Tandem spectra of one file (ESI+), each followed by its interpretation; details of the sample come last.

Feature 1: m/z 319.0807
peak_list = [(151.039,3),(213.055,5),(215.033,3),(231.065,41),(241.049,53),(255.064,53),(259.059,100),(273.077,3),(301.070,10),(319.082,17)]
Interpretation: Ion C16H15O7+, likely [M+H]+ of C16H14O7; structure open. (p = 0.97). It comes off at 2854 s.
Chance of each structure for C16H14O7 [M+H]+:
  CC1OC(CC(=O)O)CC23OC12C(=O)c1c(O)cccc1C3=O: 0.14
  CC1OC2CC(=O)OC3(C2)C(=O)c2cccc(O)c2C(=O)C13O: 0.06
  something else: 0.80
Peak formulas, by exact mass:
  213.055: C13H9O3+
  231.065: C13H11O4+ (loss of C3H4O3)
  241.049: C14H9O4+ (loss of C2H6O3)
  255.064: C15H11O4+ (loss of CH2O2 + H2O)
  259.059: C14H11O5+ (loss of C2H4O2)
  301.070: C16H13O6+ (loss of H2O)
  319.082: precursor

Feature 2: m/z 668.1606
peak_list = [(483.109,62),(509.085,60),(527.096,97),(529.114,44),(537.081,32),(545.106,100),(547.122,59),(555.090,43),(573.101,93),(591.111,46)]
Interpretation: The ion is C32H30NO15+. (p = 0.97). It comes off at 2854 s.
Peak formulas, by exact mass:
  509.085: C29H17O9+
  527.096: C29H19O10+
  529.114: C29H21O10+
  537.081: C30H17O10+
  545.106: C29H21O11+
  547.122: C29H23O11+
  555.090: C30H19O11+
  573.101: C30H21O12+ (loss of C2H9NO3)
  591.111: C30H23O13+ (loss of C2H7NO2)

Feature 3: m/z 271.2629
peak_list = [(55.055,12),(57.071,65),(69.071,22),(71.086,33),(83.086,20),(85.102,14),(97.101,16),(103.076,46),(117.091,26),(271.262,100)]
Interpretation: Ion C17H35O2+, likely [M+H]+ of C17H34O2; structure open. Class: Fatty Acyls. (p = 0.98). It comes off at 2854 s.
Chance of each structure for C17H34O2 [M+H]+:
  Methyl hexadecanoate, CCCCCCCCCCCCCCCC(=O)OC: 0.38
  something else: 0.62
Peak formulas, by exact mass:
  55.055: C4H7+
  57.071: C4H9+
  69.071: C5H9+
  71.086: C5H11+
  83.086: C6H11+
  85.102: C6H13+
  97.101: C7H13+
  103.076: C5H11O2+
  117.091: C6H13O2+
  271.262: precursor

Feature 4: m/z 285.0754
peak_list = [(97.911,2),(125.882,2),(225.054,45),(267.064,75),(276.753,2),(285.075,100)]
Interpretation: Ion C16H13O5+, likely [M+H]+ of C16H12O5; structure open. (p = 0.78). It comes off at 2855 s.
Chance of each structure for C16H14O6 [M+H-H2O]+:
  Nanaomycin A, CC1OC(CC(=O)O)CC2=C1C(=O)c1c(O)cccc1C2=O: 0.11
  something else: 0.89
Peak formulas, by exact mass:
  225.054: C14H9O3+ (loss of C2H4O2)
  267.064: C16H11O4+ (loss of H2O)
  285.075: precursor

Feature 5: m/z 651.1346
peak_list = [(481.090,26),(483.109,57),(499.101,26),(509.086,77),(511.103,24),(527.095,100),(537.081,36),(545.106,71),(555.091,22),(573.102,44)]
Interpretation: Ion C32H27O15+, likely [M+H]+ of C32H26O15; structure open. (p = 0.96). It comes off at 2855 s.
Peak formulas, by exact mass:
  481.090: C28H17O8+
  483.109: C28H19O8+
  499.101: C28H19O9+
  509.086: C29H17O9+
  511.103: C29H19O9+
  527.095: C29H19O10+
  537.081: C30H17O10+
  545.106: C29H21O11+
  555.091: C30H19O11+ (loss of C2H8O4)
  573.102: C30H21O12+ (loss of C2H6O3)

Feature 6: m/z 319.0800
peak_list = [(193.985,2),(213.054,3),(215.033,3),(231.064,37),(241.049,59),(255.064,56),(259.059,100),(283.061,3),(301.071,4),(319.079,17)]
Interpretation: Ion C16H15O7+, likely [M+H]+ of C16H14O7; structure open. (p = 0.97). It comes off at 2855 s.
Chance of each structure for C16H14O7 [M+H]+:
  CC1OC(CC(=O)O)CC23OC12C(=O)c1c(O)cccc1C3=O: 0.14
  CC1OC2CC(=O)OC3(C2)C(=O)c2cccc(O)c2C(=O)C13O: 0.06
  something else: 0.80
Peak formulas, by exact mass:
  231.064: C13H11O4+ (loss of C3H4O3)
  241.049: C14H9O4+ (loss of C2H6O3)
  255.064: C15H11O4+ (loss of CH2O2 + H2O)
  259.059: C14H11O5+ (loss of C2H4O2)
  319.079: precursor

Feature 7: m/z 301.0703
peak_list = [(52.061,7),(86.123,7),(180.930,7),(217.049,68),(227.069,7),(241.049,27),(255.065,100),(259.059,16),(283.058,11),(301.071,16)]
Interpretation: The ion is C16H13O6+. (p = 1.00). It comes off at 2855 s.
Peak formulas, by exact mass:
  217.049: C12H9O4+ (loss of C4H4O2)
  227.069: C14H11O3+ (loss of C2H2O3)
  241.049: C14H9O4+ (loss of C2H4O2)
  255.065: C15H11O4+ (loss of CH2O2)
  259.059: C14H11O5+ (loss of C2H2O)
  283.058: C16H11O5+ (loss of H2O)
  301.071: precursor

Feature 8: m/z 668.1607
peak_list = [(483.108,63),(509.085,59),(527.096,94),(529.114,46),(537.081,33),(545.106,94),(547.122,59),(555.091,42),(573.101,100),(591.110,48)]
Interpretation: Ion C32H30NO15+, likely [M+NH4]+ of C32H26O15; structure open. (p = 0.97). It comes off at 2855 s.
Peak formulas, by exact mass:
  483.108: C28H19O8+
  509.085: C29H17O9+
  527.096: C29H19O10+
  529.114: C29H21O10+
  537.081: C30H17O10+
  545.106: C29H21O11+
  547.122: C29H23O11+
  555.091: C30H19O11+
  573.101: C30H21O12+ (loss of C2H9NO3)
  591.110: C30H23O13+ (loss of C2H7NO2)

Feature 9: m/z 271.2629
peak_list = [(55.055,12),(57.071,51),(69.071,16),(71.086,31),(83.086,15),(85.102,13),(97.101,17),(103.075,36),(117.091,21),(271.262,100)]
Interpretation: Ion C17H35O2+, likely [M+H]+ of C17H34O2; structure open. Class: Fatty Acyls. (p = 0.98). It comes off at 2856 s.
Chance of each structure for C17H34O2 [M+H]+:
  Methyl hexadecanoate, CCCCCCCCCCCCCCCC(=O)OC: 0.38
  something else: 0.62
Peak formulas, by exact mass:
  55.055: C4H7+
  57.071: C4H9+
  69.071: C5H9+
  71.086: C5H11+
  83.086: C6H11+
  85.102: C6H13+
  97.101: C7H13+
  103.075: C5H11O2+
  117.091: C6H13O2+
  271.262: precursor

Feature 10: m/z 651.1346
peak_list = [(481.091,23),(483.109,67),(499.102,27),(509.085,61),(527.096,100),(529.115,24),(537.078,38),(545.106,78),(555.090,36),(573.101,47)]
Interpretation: Ion C32H27O15+, likely [M+H]+ of C32H26O15; structure open. (p = 0.96). It comes off at 2856 s.
Peak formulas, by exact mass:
  481.091: C28H17O8+
  483.109: C28H19O8+
  499.102: C28H19O9+
  509.085: C29H17O9+
  527.096: C29H19O10+
  537.078: C30H17O10+
  545.106: C29H21O11+
  555.090: C30H19O11+ (loss of C2H8O4)
  573.101: C30H21O12+ (loss of C2H6O3)

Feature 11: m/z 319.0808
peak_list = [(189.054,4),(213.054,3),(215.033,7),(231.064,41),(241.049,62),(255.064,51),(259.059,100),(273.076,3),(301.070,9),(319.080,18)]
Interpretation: Ion C16H15O7+, likely [M+H]+ of C16H14O7; structure open. (p = 0.97). It comes off at 2857 s.
Chance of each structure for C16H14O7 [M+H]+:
  CC1OC(CC(=O)O)CC23OC12C(=O)c1c(O)cccc1C3=O: 0.14
  CC1OC2CC(=O)OC3(C2)C(=O)c2cccc(O)c2C(=O)C13O: 0.06
  something else: 0.80
Peak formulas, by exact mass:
  189.054: C11H9O3+
  215.033: C12H7O4+
  231.064: C13H11O4+ (loss of C3H4O3)
  241.049: C14H9O4+ (loss of C2H6O3)
  255.064: C15H11O4+ (loss of CH2O2 + H2O)
  259.059: C14H11O5+ (loss of C2H4O2)
  301.070: C16H13O6+ (loss of H2O)
  319.080: precursor

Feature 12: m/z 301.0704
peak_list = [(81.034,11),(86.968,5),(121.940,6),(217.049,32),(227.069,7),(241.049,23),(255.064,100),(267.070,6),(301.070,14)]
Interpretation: The ion is C16H13O6+. (p = 1.00). It comes off at 2857 s.
Peak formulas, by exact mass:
  81.034: C5H5O+
  217.049: C12H9O4+ (loss of C4H4O2)
  227.069: C14H11O3+ (loss of C2H2O3)
  241.049: C14H9O4+ (loss of C2H4O2)
  255.064: C15H11O4+ (loss of CH2O2)
  301.070: precursor

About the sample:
Source: Streptomyces coelicolor
Acquired on: Diones UltiMate 3000
Preparation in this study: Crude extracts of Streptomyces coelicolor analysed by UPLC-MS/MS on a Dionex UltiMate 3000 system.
Title: Streptomyces data August 2019
Tags: Streptomyces
MassIVE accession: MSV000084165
